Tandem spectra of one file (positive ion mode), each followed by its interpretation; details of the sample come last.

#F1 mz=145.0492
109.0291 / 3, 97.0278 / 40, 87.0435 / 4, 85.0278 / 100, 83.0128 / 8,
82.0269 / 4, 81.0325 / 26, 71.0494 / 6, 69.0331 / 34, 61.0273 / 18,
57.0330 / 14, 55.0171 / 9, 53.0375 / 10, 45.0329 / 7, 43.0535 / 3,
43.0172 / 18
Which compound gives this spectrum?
Composition C6H9O4+; not identified further. Confidence 1.00. RT 0.4 min.
Assigned peaks: 97.0278 C5H5O2+ (loss of CH4O2); 87.0435 C4H7O2+ (loss of C2H2O2); 85.0278 C4H5O2+ (loss of C2H4O2); 83.0128 C4H3O2+ (loss of C2H6O2); 81.0325 C5H5O+ (loss of CH2O2 + H2O); 71.0494 C4H7O+ (loss of C2H2O3); 69.0331 C4H5O+ (loss of C2H4O3); 61.0273 C2H5O2+ (loss of C4H4O2); 57.0330 C3H5O+ (loss of C3H4O3); 55.0171 C3H3O+ (loss of C3H6O3); 53.0375 C4H5+ (loss of C2H4O4); 45.0329 C2H5O+; 43.0172 C2H3O+

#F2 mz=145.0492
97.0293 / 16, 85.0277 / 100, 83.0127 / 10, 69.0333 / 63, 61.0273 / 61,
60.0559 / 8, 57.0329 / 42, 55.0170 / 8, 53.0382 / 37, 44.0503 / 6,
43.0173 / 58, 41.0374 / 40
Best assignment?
Composition C6H9O4+; not identified further. Confidence 1.00. RT 0.4 min.
Assigned peaks: 97.0293 C5H5O2+ (loss of CH4O2); 85.0277 C4H5O2+ (loss of C2H4O2); 83.0127 C4H3O2+ (loss of C2H6O2); 69.0333 C4H5O+ (loss of C2H4O3); 61.0273 C2H5O2+ (loss of C4H4O2); 57.0329 C3H5O+ (loss of C3H4O3); 55.0170 C3H3O+ (loss of C3H6O3); 53.0382 C4H5+ (loss of C2H4O4); 43.0173 C2H3O+; 41.0374 C3H5+

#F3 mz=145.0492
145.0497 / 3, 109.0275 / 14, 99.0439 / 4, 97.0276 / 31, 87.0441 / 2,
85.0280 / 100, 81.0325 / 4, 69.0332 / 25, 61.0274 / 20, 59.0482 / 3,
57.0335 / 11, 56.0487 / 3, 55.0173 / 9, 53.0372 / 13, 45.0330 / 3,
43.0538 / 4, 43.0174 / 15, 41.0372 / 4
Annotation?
Composition C6H9O4+; not identified further. Confidence 1.00. RT 0.4 min.
Assigned peaks: 145.0497 C6H9O4+ (precursor); 109.0275 C6H5O2+ (loss of 2 H2O); 97.0276 C5H5O2+ (loss of CH4O2); 85.0280 C4H5O2+ (loss of C2H4O2); 81.0325 C5H5O+ (loss of CH2O2 + H2O); 69.0332 C4H5O+ (loss of C2H4O3); 61.0274 C2H5O2+ (loss of C4H4O2); 57.0335 C3H5O+ (loss of C3H4O3); 55.0173 C3H3O+ (loss of C3H6O3); 53.0372 C4H5+ (loss of C2H4O4); 43.0538 C3H7+; 43.0174 C2H3O+

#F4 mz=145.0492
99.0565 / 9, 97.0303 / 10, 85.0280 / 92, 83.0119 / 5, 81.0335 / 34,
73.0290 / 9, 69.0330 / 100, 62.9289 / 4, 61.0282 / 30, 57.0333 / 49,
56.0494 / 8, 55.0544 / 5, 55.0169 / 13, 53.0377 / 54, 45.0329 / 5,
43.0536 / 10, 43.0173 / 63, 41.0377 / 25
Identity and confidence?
Composition C6H9O4+; not identified further. Confidence 1.00. RT 0.4 min.
Assigned peaks: 85.0280 C4H5O2+ (loss of C2H4O2); 83.0119 C4H3O2+ (loss of C2H6O2); 81.0335 C5H5O+ (loss of CH2O2 + H2O); 73.0290 C3H5O2+ (loss of C3H4O2); 69.0330 C4H5O+ (loss of C2H4O3); 61.0282 C2H5O2+ (loss of C4H4O2); 57.0333 C3H5O+ (loss of C3H4O3); 55.0544 C4H7+ (loss of C2H2O4); 55.0169 C3H3O+ (loss of C3H6O3); 53.0377 C4H5+ (loss of C2H4O4); 45.0329 C2H5O+; 43.0536 C3H7+; 43.0173 C2H3O+; 41.0377 C3H5+

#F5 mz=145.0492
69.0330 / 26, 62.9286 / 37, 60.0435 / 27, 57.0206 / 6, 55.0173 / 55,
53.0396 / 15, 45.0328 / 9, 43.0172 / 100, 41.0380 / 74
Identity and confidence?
Composition C6H9O4+; not identified further. Confidence 0.99. RT 0.4 min.
Assigned peaks: 69.0330 C4H5O+ (loss of C2H4O3); 55.0173 C3H3O+ (loss of C3H6O3); 53.0396 C4H5+ (loss of C2H4O4); 45.0328 C2H5O+; 43.0172 C2H3O+; 41.0380 C3H5+

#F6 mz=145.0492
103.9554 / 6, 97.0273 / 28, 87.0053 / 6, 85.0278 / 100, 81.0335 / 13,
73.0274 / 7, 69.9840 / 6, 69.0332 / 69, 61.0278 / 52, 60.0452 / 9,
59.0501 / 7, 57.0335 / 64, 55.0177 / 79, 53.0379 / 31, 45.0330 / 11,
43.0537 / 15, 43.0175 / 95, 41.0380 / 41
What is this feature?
Composition C6H9O4+; not identified further. Confidence 1.00. RT 0.4 min.
Assigned peaks: 97.0273 C5H5O2+ (loss of CH4O2); 85.0278 C4H5O2+ (loss of C2H4O2); 81.0335 C5H5O+ (loss of CH2O2 + H2O); 73.0274 C3H5O2+ (loss of C3H4O2); 69.0332 C4H5O+ (loss of C2H4O3); 61.0278 C2H5O2+ (loss of C4H4O2); 59.0501 C3H7O+ (loss of C3H2O3); 57.0335 C3H5O+ (loss of C3H4O3); 55.0177 C3H3O+ (loss of C3H6O3); 53.0379 C4H5+ (loss of C2H4O4); 45.0330 C2H5O+; 43.0537 C3H7+; 43.0175 C2H3O+; 41.0380 C3H5+

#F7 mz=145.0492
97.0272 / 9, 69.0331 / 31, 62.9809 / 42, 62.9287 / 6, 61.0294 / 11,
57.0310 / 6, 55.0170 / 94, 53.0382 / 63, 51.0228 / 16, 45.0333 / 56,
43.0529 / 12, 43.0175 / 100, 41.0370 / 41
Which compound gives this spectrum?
Composition C6H9O4+; not identified further. Confidence 0.99. RT 0.4 min.
Assigned peaks: 97.0272 C5H5O2+ (loss of CH4O2); 69.0331 C4H5O+ (loss of C2H4O3); 61.0294 C2H5O2+ (loss of C4H4O2); 55.0170 C3H3O+ (loss of C3H6O3); 53.0382 C4H5+ (loss of C2H4O4); 51.0228 C4H3+ (loss of C2H6O4); 45.0333 C2H5O+; 43.0529 C3H7+; 43.0175 C2H3O+; 41.0370 C3H5+

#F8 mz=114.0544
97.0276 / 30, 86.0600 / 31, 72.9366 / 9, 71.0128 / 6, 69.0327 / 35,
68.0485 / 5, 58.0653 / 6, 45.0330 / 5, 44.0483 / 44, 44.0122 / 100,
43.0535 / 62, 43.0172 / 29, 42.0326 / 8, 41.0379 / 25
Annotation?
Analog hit: 2-Pyrrolidinone | O=C1CCCN1 | [M+H]+ | delta +27.9949 | +CO. 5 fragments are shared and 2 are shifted. That gives C5H7NO2 ([M+H]+). The scaffold is a hypothesis. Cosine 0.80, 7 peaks. RT 0.5 min.
Assigned peaks: 97.0276 C5H5O2+ (loss of NH3); 86.0600 C4H8NO+ (loss of CO); 71.0128 C3H3O2+ (loss of C2H5N); 69.0327 C4H5O+ (loss of CH3NO); 68.0485 C4H6N+ (loss of CH2O2); 44.0483 C2H6N+ (loss of C3H2O2); 44.0122 CH2NO+ (loss of C4H6O); 43.0535 C3H7+ (loss of C2HNO2); 43.0172 C2H3O+ (loss of C3H5NO); 41.0379 C3H5+ (loss of C2H3NO2)

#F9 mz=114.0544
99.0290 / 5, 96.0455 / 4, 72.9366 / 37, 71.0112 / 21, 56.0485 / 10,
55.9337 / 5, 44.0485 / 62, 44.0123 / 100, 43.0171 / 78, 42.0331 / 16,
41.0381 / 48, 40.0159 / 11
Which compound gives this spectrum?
Composition C5H8NO2+; not identified further. Confidence 0.99. RT 0.5 min.
Assigned peaks: 96.0455 C5H6NO+ (loss of H2O); 71.0112 C3H3O2+ (loss of C2H5N); 56.0485 C3H6N+ (loss of C2H2O2); 44.0485 C2H6N+ (loss of C3H2O2); 44.0123 CH2NO+ (loss of C4H6O); 43.0171 C2H3O+ (loss of C3H5NO); 42.0331 C2H4N+ (loss of C3H4O2); 41.0381 C3H5+ (loss of C2H3NO2)

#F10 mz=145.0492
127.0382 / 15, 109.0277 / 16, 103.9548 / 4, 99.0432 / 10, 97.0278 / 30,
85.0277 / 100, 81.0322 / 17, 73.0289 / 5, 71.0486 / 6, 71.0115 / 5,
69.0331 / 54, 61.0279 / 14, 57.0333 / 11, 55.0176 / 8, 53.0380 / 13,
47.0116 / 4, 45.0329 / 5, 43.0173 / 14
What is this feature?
Composition C6H9O4+; not identified further. Confidence 1.00. RT 0.5 min.
Assigned peaks: 127.0382 C6H7O3+ (loss of H2O); 109.0277 C6H5O2+ (loss of 2 H2O); 99.0432 C5H7O2+ (loss of CH2O2); 97.0278 C5H5O2+ (loss of CH4O2); 85.0277 C4H5O2+ (loss of C2H4O2); 81.0322 C5H5O+ (loss of CH2O2 + H2O); 73.0289 C3H5O2+ (loss of C3H4O2); 71.0486 C4H7O+ (loss of C2H2O3); 71.0115 C3H3O2+ (loss of C3H6O2); 69.0331 C4H5O+ (loss of C2H4O3); 61.0279 C2H5O2+ (loss of C4H4O2); 57.0333 C3H5O+ (loss of C3H4O3); 55.0176 C3H3O+ (loss of C3H6O3); 53.0380 C4H5+ (loss of C2H4O4); 45.0329 C2H5O+; 43.0173 C2H3O+

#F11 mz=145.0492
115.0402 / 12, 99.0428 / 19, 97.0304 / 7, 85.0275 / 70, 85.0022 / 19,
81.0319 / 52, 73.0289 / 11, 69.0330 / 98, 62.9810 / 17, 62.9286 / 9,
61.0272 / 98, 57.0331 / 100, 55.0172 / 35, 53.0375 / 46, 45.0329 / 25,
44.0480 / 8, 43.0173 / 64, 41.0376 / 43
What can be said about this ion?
Composition C6H9O4+; not identified further. Confidence 1.00. RT 0.5 min.
Assigned peaks: 115.0402 C5H7O3+ (loss of CH2O); 99.0428 C5H7O2+ (loss of CH2O2); 85.0275 C4H5O2+ (loss of C2H4O2); 81.0319 C5H5O+ (loss of CH2O2 + H2O); 73.0289 C3H5O2+ (loss of C3H4O2); 69.0330 C4H5O+ (loss of C2H4O3); 61.0272 C2H5O2+ (loss of C4H4O2); 57.0331 C3H5O+ (loss of C3H4O3); 55.0172 C3H3O+ (loss of C3H6O3); 53.0375 C4H5+ (loss of C2H4O4); 45.0329 C2H5O+; 43.0173 C2H3O+; 41.0376 C3H5+

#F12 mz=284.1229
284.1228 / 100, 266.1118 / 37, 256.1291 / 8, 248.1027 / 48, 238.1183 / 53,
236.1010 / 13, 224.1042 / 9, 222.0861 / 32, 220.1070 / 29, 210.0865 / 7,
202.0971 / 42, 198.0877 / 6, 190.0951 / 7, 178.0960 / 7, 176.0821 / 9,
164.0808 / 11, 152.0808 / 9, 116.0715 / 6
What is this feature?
C12H18N3O5+; most likely C12H17N3O5 as [M+H]+. No structure assigned. Confidence 0.74. RT 0.5 min.
Assigned peaks: 284.1228 C12H18N3O5+ (precursor); 266.1118 C12H16N3O4+ (loss of H2O); 256.1291 C11H18N3O4+ (loss of CO); 248.1027 C12H14N3O3+ (loss of 2 H2O); 238.1183 C11H16N3O3+ (loss of CH2O2); 236.1010 C11H14N3O3+ (loss of CH4O2); 224.1042 C10H14N3O3+ (loss of C2H4O2); 222.0861 C10H12N3O3+ (loss of C2H6O2); 220.1070 C11H14N3O2+ (loss of CH2O2 + H2O); 210.0865 C9H12N3O3+ (loss of C3H6O2); 202.0971 C11H12N3O+ (loss of CH6O4); 198.0877 C8H12N3O3+ (loss of C4H6O2); 190.0951 C10H12N3O+ (loss of C2H6O4); 178.0960 C9H12N3O+; 176.0821 C9H10N3O+; 164.0808 C8H10N3O+; 152.0808 C7H10N3O+; 116.0715 C5H10NO2+

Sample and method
Sample origin: Penicillium atrosanguineum
MS platform: 6545 Q-TOF LC/MS
Study design: Wild type Penicillium species were grown on different media to find what triggers production of the pigment phoenicin. Runs cover several media for P. atrosanguineum, and CY30 versus CY90 media for four species.
Medium: MEA
Extract: methanol 1:1
Genotype: wild type
Strain: 34669
Time: 11 days
Project: Phoenicin switch: Penicillium atrosanguineum on various growth media dataset 2
